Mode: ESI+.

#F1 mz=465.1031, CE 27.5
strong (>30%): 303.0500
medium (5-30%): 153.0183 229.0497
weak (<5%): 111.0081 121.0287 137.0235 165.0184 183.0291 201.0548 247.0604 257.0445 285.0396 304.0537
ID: Composition C21H21O12+; not identified further. Class: Flavonoids.
Annotated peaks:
m/z 137.0235 C7H5O3+
m/z 153.0183 C7H5O4+
m/z 229.0497 C13H9O4+
m/z 303.0500 C15H11O7+

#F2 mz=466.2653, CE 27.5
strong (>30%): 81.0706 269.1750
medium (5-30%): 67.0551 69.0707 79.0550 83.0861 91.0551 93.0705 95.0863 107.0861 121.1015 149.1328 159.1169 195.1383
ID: Likely formula C21H36O10 ([M+NH4]+, ion C21H40NO10+).
Annotated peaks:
m/z 67.0551 C5H7+
m/z 69.0707 C5H9+
m/z 79.0550 C6H7+
m/z 81.0706 C6H9+
m/z 83.0861 C6H11+
m/z 91.0551 C7H7+
m/z 93.0705 C7H9+
m/z 95.0863 C7H11+
m/z 107.0861 C8H11+
m/z 121.1015 C9H13+
m/z 149.1328 C11H17+
m/z 159.1169 C12H15+
m/z 195.1383 C12H19O2+
m/z 269.1750 C15H25O4+

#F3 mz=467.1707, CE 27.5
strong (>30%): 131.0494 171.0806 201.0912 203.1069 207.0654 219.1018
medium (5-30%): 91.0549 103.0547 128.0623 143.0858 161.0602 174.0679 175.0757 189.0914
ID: Best ion formula, uncertain: C26H27O8+.
Annotated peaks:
m/z 91.0549 C7H7+
m/z 103.0547 C8H7+
m/z 128.0623 C10H8+•
m/z 131.0494 C9H7O+
m/z 143.0858 C11H11+
m/z 161.0602 C10H9O2+
m/z 171.0806 C12H11O+
m/z 174.0679 C11H10O2+•
m/z 175.0757 C11H11O2+
m/z 189.0914 C12H13O2+
m/z 201.0912 C13H13O2+
m/z 203.1069 C13H15O2+
m/z 207.0654 C11H11O4+
m/z 219.1018 C13H15O3+

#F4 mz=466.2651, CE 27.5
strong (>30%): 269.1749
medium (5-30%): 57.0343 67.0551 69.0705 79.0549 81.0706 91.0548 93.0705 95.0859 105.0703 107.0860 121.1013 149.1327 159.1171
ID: Likely formula C21H36O10 ([M+NH4]+, ion C21H40NO10+).
Annotated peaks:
m/z 57.0343 C3H5O+
m/z 67.0551 C5H7+
m/z 69.0705 C5H9+
m/z 79.0549 C6H7+
m/z 81.0706 C6H9+
m/z 91.0548 C7H7+
m/z 93.0705 C7H9+
m/z 95.0859 C7H11+
m/z 105.0703 C8H9+
m/z 107.0860 C8H11+
m/z 121.1013 C9H13+
m/z 149.1327 C11H17+
m/z 159.1171 C12H15+
m/z 269.1749 C15H25O4+

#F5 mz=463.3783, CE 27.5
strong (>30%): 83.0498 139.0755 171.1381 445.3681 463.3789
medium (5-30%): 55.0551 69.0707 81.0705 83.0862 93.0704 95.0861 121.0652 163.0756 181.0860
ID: Composition C29H51O4+; not identified further.
Annotated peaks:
m/z 55.0551 C4H7+
m/z 69.0707 C5H9+
m/z 81.0705 C6H9+
m/z 83.0498 C5H7O+
m/z 83.0862 C6H11+
m/z 93.0704 C7H9+
m/z 95.0861 C7H11+
m/z 121.0652 C8H9O+
m/z 139.0755 C8H11O2+
m/z 163.0756 C10H11O2+
m/z 171.1381 C10H19O2+
m/z 181.0860 C10H13O3+
m/z 445.3681 C29H49O3+ (loss of H2O)
m/z 463.3789 C29H51O4+ (precursor)

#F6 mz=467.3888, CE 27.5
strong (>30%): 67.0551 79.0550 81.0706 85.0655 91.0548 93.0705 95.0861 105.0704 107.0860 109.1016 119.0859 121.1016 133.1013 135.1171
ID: Composition C32H51O2+; not identified further. Class: Prenol lipids.
Annotated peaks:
m/z 67.0551 C5H7+
m/z 79.0550 C6H7+
m/z 81.0706 C6H9+
m/z 85.0655 C5H9O+
m/z 91.0548 C7H7+
m/z 93.0705 C7H9+
m/z 95.0861 C7H11+
m/z 105.0704 C8H9+
m/z 107.0860 C8H11+
m/z 109.1016 C8H13+
m/z 119.0859 C9H11+
m/z 121.1016 C9H13+
m/z 133.1013 C10H13+
m/z 135.1171 C10H15+

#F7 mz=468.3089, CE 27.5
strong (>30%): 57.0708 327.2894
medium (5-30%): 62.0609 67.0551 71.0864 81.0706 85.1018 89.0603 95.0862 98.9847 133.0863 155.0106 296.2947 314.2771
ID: Fragments are those of a lysophosphatidylethanolamine. Mass fits LPE 17:0, C22H46NO7P, as [M+H]+. The spectrum gives chain length, not branching or attachment site.
Annotated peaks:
m/z 57.0708 C4H9+
m/z 62.0609 C2H8NO+
m/z 67.0551 C5H7+
m/z 71.0864 C5H11+
m/z 81.0706 C6H9+
m/z 85.1018 C6H13+
m/z 89.0603 C4H9O2+
m/z 95.0862 C7H11+
m/z 98.9847 H4O4P+
m/z 133.0863 C6H13O3+
m/z 155.0106 C3H8O5P+
m/z 296.2947 C19H38NO+
m/z 327.2894 C20H39O3+

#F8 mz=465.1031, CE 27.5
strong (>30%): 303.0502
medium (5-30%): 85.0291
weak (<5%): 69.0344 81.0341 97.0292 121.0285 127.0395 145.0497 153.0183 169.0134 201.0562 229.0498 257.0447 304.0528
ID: Putatively Hyperoside (C21H20O12, [M+H]+): OC1C(O)C(CO)OC(Oc2c(-c3ccc(O)c(O)c3)oc3cc(O)cc(O)c3c2=O)C1O Could also be Isoquercitroside (O=c1c(OC2OC(C(O)CO)C(O)C2O)c(-c2ccc(O)c(O)c2)oc2cc(O)cc(O)c12).
Annotated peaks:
m/z 81.0341 C5H5O+
m/z 85.0291 C4H5O2+
m/z 97.0292 C5H5O2+
m/z 127.0395 C6H7O3+
m/z 153.0183 C7H5O4+
m/z 229.0498 C13H9O4+
m/z 257.0447 C14H9O5+
m/z 303.0502 C15H11O7+

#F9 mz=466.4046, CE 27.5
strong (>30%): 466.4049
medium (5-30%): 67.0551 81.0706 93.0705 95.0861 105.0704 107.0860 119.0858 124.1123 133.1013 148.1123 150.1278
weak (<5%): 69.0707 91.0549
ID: C32H52NO+ fits the precursor and fragments; [M+H]+ of C32H51NO. Structure not assigned.
Annotated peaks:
m/z 67.0551 C5H7+
m/z 69.0707 C5H9+
m/z 81.0706 C6H9+
m/z 91.0549 C7H7+
m/z 93.0705 C7H9+
m/z 95.0861 C7H11+
m/z 105.0704 C8H9+
m/z 107.0860 C8H11+
m/z 119.0858 C9H11+
m/z 124.1123 C8H14N+
m/z 133.1013 C10H13+
m/z 148.1123 C10H14N+
m/z 150.1278 C10H16N+
m/z 466.4049 C32H52NO+ (precursor)

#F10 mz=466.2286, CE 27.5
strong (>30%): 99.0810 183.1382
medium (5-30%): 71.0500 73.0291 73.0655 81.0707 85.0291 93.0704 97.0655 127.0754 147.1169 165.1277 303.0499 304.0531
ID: Likely formula C20H32O11 ([M+NH4]+, ion C20H36NO11+).
Annotated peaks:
m/z 71.0500 C4H7O+
m/z 73.0291 C3H5O2+
m/z 73.0655 C4H9O+
m/z 81.0707 C6H9+
m/z 85.0291 C4H5O2+
m/z 93.0704 C7H9+
m/z 97.0655 C6H9O+
m/z 99.0810 C6H11O+
m/z 127.0754 C7H11O2+
m/z 147.1169 C11H15+
m/z 165.1277 C11H17O+
m/z 183.1382 C11H19O2+

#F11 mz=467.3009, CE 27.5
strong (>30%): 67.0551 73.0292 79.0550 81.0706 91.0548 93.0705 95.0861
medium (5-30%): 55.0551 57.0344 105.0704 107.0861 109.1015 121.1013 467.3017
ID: Composition C26H43O7+; not identified further.
Annotated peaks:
m/z 55.0551 C4H7+
m/z 57.0344 C3H5O+
m/z 67.0551 C5H7+
m/z 73.0292 C3H5O2+
m/z 79.0550 C6H7+
m/z 81.0706 C6H9+
m/z 91.0548 C7H7+
m/z 93.0705 C7H9+
m/z 95.0861 C7H11+
m/z 105.0704 C8H9+
m/z 107.0861 C8H11+
m/z 109.1015 C8H13+
m/z 121.1013 C9H13+
m/z 467.3017 C26H43O7+ (precursor)

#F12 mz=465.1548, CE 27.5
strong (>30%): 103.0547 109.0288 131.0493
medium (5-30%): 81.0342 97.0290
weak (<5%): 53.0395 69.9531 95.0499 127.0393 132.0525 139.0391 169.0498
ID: Best ion formula, uncertain: C26H25O8+.
Annotated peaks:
m/z 81.0342 C5H5O+
m/z 97.0290 C5H5O2+
m/z 103.0547 C8H7+
m/z 109.0288 C6H5O2+
m/z 131.0493 C9H7O+

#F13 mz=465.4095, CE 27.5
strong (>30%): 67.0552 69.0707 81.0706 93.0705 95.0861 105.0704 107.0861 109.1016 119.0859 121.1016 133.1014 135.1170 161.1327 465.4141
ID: Formula C33H52O ([M+H]+), rings plus double bonds: 8. No structure assigned.
Annotated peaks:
m/z 67.0552 C5H7+
m/z 69.0707 C5H9+
m/z 81.0706 C6H9+
m/z 93.0705 C7H9+
m/z 95.0861 C7H11+
m/z 105.0704 C8H9+
m/z 107.0861 C8H11+
m/z 109.1016 C8H13+
m/z 119.0859 C9H11+
m/z 121.1016 C9H13+
m/z 133.1014 C10H13+
m/z 135.1170 C10H15+
m/z 161.1327 C12H17+
m/z 465.4141 C33H53O+ (precursor)

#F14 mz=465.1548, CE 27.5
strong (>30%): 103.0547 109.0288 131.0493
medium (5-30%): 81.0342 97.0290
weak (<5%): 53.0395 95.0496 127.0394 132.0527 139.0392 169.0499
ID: Best ion formula, uncertain: C26H25O8+.
Annotated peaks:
m/z 53.0395 C4H5+
m/z 81.0342 C5H5O+
m/z 97.0290 C5H5O2+
m/z 103.0547 C8H7+
m/z 109.0288 C6H5O2+
m/z 131.0493 C9H7O+

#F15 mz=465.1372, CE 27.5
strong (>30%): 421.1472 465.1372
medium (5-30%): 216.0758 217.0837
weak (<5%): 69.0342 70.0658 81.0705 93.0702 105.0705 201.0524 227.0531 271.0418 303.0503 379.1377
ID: Likely formula C20H26O11 ([M+Na]+, ion C20H26NaO11+).
Structure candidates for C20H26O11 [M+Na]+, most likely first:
CC=Cc1cc(OC)c(OC2OC(COC(=O)CC(=O)O)C(O)C(O)C2O)c(OC)c1 (in silico): 0.18
not listed: 0.82
Annotated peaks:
m/z 201.0524 C10H10NaO3+
m/z 216.0758 C11H13NaO3+•
m/z 217.0837 C11H14NaO3+
m/z 227.0531 C8H12NaO6+
m/z 379.1377 C17H24NaO8+ (loss of C3H2O3)
m/z 421.1472 C19H26NaO9+ (loss of CO2)
m/z 465.1372 C20H26NaO11+ (precursor)

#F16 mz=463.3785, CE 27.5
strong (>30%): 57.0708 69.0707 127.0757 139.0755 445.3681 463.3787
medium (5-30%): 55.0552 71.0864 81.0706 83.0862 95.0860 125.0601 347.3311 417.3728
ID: Composition C29H51O4+; not identified further.
Annotated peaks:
m/z 55.0552 C4H7+
m/z 57.0708 C4H9+
m/z 69.0707 C5H9+
m/z 71.0864 C5H11+
m/z 81.0706 C6H9+
m/z 83.0862 C6H11+
m/z 95.0860 C7H11+
m/z 125.0601 C7H9O2+
m/z 127.0757 C7H11O2+
m/z 139.0755 C8H11O2+
m/z 347.3311 C24H43O+
m/z 417.3728 C28H49O2+ (loss of CH2O2)
m/z 445.3681 C29H49O3+ (loss of H2O)
m/z 463.3787 C29H51O4+ (precursor)

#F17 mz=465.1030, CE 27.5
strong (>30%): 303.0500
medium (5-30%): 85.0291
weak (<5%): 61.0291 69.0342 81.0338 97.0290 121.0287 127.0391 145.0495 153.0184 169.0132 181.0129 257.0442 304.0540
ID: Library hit: Hyperoside; C21H20O12; [M+H]+; O=c1c(OC2OC(CO)C(O)C(O)C2O)c(-c2ccc(O)c(O)c2)oc2cc(O)cc(O)c12. The isomer Isoquercitroside (O=c1c(OC2OC(C(O)CO)C(O)C2O)c(-c2ccc(O)c(O)c2)oc2cc(O)cc(O)c12) fits about as well.
Annotated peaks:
m/z 81.0338 C5H5O+
m/z 85.0291 C4H5O2+
m/z 97.0290 C5H5O2+
m/z 127.0391 C6H7O3+
m/z 153.0184 C7H5O4+
m/z 257.0442 C14H9O5+
m/z 303.0500 C15H11O7+

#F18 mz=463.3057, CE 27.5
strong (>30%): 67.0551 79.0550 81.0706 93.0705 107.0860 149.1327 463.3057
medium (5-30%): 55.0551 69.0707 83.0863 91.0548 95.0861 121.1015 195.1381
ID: Composition C27H43O6+; not identified further.
Annotated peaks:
m/z 55.0551 C4H7+
m/z 67.0551 C5H7+
m/z 69.0707 C5H9+
m/z 79.0550 C6H7+
m/z 81.0706 C6H9+
m/z 83.0863 C6H11+
m/z 91.0548 C7H7+
m/z 93.0705 C7H9+
m/z 95.0861 C7H11+
m/z 107.0860 C8H11+
m/z 121.1015 C9H13+
m/z 149.1327 C11H17+
m/z 195.1381 C12H19O2+
m/z 463.3057 C27H43O6+ (precursor)

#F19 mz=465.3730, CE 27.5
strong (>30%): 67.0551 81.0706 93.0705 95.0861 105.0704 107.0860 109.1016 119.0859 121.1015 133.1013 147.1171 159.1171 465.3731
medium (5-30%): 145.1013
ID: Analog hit: Katonic acid methyl ester | COC(=O)C1(C)CCC2(C)CCC3(C)C(=CCC4C5(C)CCC(O)C(C)(C)C5CCC43C)C2C1 | [M+H-H2O]+ | delta +12.0000 | +C. (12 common, 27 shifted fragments) Ion formula C32H49O2+. The link is tentative.
Annotated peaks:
m/z 67.0551 C5H7+
m/z 81.0706 C6H9+
m/z 93.0705 C7H9+
m/z 95.0861 C7H11+
m/z 105.0704 C8H9+
m/z 107.0860 C8H11+
m/z 109.1016 C8H13+
m/z 119.0859 C9H11+
m/z 121.1015 C9H13+
m/z 133.1013 C10H13+
m/z 145.1013 C11H13+
m/z 147.1171 C11H15+
m/z 159.1171 C12H15+
m/z 465.3731 C32H49O2+ (precursor)

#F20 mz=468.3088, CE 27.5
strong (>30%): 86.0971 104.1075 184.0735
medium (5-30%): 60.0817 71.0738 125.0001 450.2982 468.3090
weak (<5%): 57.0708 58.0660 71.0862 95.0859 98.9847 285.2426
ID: lysophosphatidylcholine; LPC 14:0; C22H46NO7P; [M+H]+.
Annotated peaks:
m/z 57.0708 C4H9+
m/z 60.0817 C3H10N+
m/z 86.0971 C5H12N+
m/z 104.1075 C5H14NO+
m/z 125.0001 C2H6O4P+
m/z 184.0735 C5H15NO4P+
m/z 450.2982 C22H45NO6P+ (loss of H2O)
m/z 468.3090 C22H47NO7P+ (precursor)

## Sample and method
Study organism: Arundina graminifolia
Instrument: Q Exactive
Data set: Reference metabolome of Arundina graminifolia, several tissues, redundant spectra removed
